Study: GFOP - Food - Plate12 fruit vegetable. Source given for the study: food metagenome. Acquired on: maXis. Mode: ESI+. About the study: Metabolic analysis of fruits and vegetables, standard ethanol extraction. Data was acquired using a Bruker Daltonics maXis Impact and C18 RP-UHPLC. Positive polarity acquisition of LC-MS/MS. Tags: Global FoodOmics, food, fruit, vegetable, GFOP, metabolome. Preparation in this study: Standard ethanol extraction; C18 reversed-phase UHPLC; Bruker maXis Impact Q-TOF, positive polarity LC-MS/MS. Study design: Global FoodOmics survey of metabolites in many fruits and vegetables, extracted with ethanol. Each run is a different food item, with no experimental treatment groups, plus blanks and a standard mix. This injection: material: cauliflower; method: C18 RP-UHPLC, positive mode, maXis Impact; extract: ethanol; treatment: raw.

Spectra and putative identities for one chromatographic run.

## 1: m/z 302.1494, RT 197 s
114.055 : 94, 116.070 : 68, 130.065 : 156, 132.080 : 363 <C9H10N+>, 133.082 : 41, 142.064 : 77, 144.081 : 123 <C10H10N+>, 159.091 : 999 <C10H11N2+>, 160.093 : 85, 170.059 : 142 <C11H8NO+>
Tentative: trp-pro (C16H19N3O3, [M+H]+), NC(Cc1c[nH]c2ccccc12)C(=O)N1CCCC1C(=O)O, or a close isomer. Compound class: Organic acids and derivatives > Carboxylic acids and derivatives.

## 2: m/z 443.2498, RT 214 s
70.066 : 137 <C4H8N+>, 86.098 : 98 <C5H12N+>, 116.073 : 53, 136.075 : 96 <C8H10NO+>, 141.103 : 59 <C7H13N2O+>, 156.102 : 59 <C8H14NO2+>, 201.123 : 630 <C9H17N2O3+>, 213.122 : 61 <C10H17N2O3+>, 215.138 : 999 <C10H19N2O3+>, 216.142 : 59
Ion C20H35N4O7+, likely [M+H]+ of C20H34N4O7; structure open. Likely class: Polypeptides. (p = 0.94).
Candidates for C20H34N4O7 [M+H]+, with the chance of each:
- CC(C)C(NC(=O)C1CCCN1C(=O)C(NC(=O)C(N)CCC(=O)O)C(C)C)C(=O)O (in silico) (20%)
- other (80%)

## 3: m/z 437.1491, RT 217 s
76.023 : 96 <C2H6NS+>, 110.071 : 101, 130.065 : 999 <C9H8N+>, 131.072 : 102, 144.012 : 129 <C5H6NO2S+>, 156.078 : 67, 162.022 : 512 <C5H8NO3S+>, 179.048 : 650, 233.061 : 206, 308.092 : 435
Level 3: C19H24N4O6S | [M+H]+ | O=C(O)CNC(=O)C(CS)NC(=O)CCC(NCc1c[nH]c2ccccc12)C(=O)O or isomer

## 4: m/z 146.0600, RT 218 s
89.040 : 103, 90.048 : 36, 91.055 : 912 <C7H7+>, 92.057 : 69, 116.049 : 202 <C8H6N+>, 117.057 : 934, 118.065 : 999 <C8H8N+>, 119.068 : 102, 144.044 : 62, 146.059 : 34 <precursor>
Ion formula C9H8NO+; adduct and structure open. (p = 1.00)

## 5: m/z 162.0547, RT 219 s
89.039 : 270 <C7H5+>, 91.055 : 472 <C7H7+>, 116.049 : 999 <C8H6N+>, 117.056 : 642, 118.064 : 561 <C8H8N+>, 119.067 : 70, 134.061 : 122, 144.044 : 675 <C9H6NO+>, 145.048 : 48, 162.054 : 66 <precursor>
C9H7NO2, seen as [M+H]+. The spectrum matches Indole-3-carboxylic acid, O=C(O)c1c[nH]c2ccccc12 (MSI level 2). Belongs to Organoheterocyclic compounds > Indoles and derivatives.

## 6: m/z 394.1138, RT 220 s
130.065 : 999 <C9H8N+>, 131.069 : 99, 158.059 : 67 <C10H8NO+>, 160.075 : 50 <C10H10NO+>, 172.075 : 48 <C11H10NO+>, 184.075 : 69 <C12H10NO+>, 198.090 : 114 <C13H12NO+>, 226.085 : 128 <C14H12NO2+>, 244.097 : 79 <C14H14NO3+>, 330.098 : 113 <C17H16NO6+>
Ion C18H20NO9+, likely [M+H]+ of C18H19NO9; structure open. (p = 0.96)

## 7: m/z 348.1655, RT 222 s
86.072 : 85 <C3H8N3+>, 87.079 : 111, 143.037 : 68, 144.042 : 113, 159.032 : 212, 174.055 : 999 <C10H8NO2+>, 175.059 : 125, 177.041 : 284 <C7H5N4O2+>, 201.097 : 107 <C7H13N4O3+>, 348.167 : 109 <precursor>
Ion C16H22N5O4+, likely [M+H]+ of C16H21N5O4; structure open. Likely class: Carboxylic acids and derivatives. (p = 0.98)

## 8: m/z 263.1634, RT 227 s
79.056 : 558 <C6H7+>, 91.055 : 858 <C7H7+>, 105.070 : 999 <C8H9+>, 107.085 : 726 <C8H11+>, 117.070 : 562 <C9H9+>, 119.085 : 754 <C9H11+>, 129.070 : 631 <C10H9+>, 131.085 : 848 <C10H11+>, 133.102 : 653 <C10H13+>, 143.085 : 575 <C11H11+>
Ion formula C16H23O3+; adduct and structure open. (p = 1.00)

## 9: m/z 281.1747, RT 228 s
91.055 : 318 <C7H7+>, 105.071 : 999 <C8H9+>, 107.086 : 301 <C8H11+>, 119.086 : 514 <C9H11+>, 123.081 : 340 <C8H11O+>, 129.070 : 351 <C10H9+>, 131.085 : 388 <C10H11+>, 133.101 : 434 <C10H13+>, 143.085 : 299 <C11H11+>, 149.096 : 357 <C10H13O+>
Ion formula C16H25O4+; adduct and structure open. (p = 1.00)

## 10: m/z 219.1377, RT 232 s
91.055 : 380 <C7H7+>, 105.070 : 328 <C8H9+>, 115.055 : 201 <C9H7+>, 117.070 : 759 <C9H9+>, 129.070 : 341 <C10H9+>, 131.085 : 999 <C10H11+>, 135.079 : 308 <C9H11O+>, 145.101 : 331 <C11H13+>, 159.115 : 436, 219.138 : 171 <precursor>
Ion formula C14H19O2+; adduct and structure open. (p = 1.00)

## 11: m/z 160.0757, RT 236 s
89.039 : 141 <C7H5+>, 90.047 : 213, 102.047 : 387, 117.057 : 999, 128.050 : 277 <C9H6N+>, 129.056 : 933, 130.063 : 120, 144.044 : 144 <C9H6NO+>, 145.052 : 184, 146.059 : 97
Ion formula C10H10NO+; adduct and structure open. (p = 1.00).
Candidates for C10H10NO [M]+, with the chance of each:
- 1-methoxyquinolin-1-ium, CO[n+]1cccc2ccccc21 (10%)
- other (90%)

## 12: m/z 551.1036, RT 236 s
109.030 : 36 <C6H5O2+>, 127.039 : 48 <C6H7O3+>, 145.050 : 36 <C6H9O4+>, 159.029 : 47 <C6H7O5+>, 160.076 : 114, 303.050 : 999 <C15H11O7+>, 304.054 : 162
[M+H]+ of Quercetin 3-O-malonylglucoside (C24H22O15); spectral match. O=C(O)CC(=O)OCC1OC(Oc2c(-c3ccc(O)c(O)c3)oc3cc(O)cc(O)c3c2=O)C(O)C(O)C1O Isomers are not excluded. Belongs to Flavonoids.
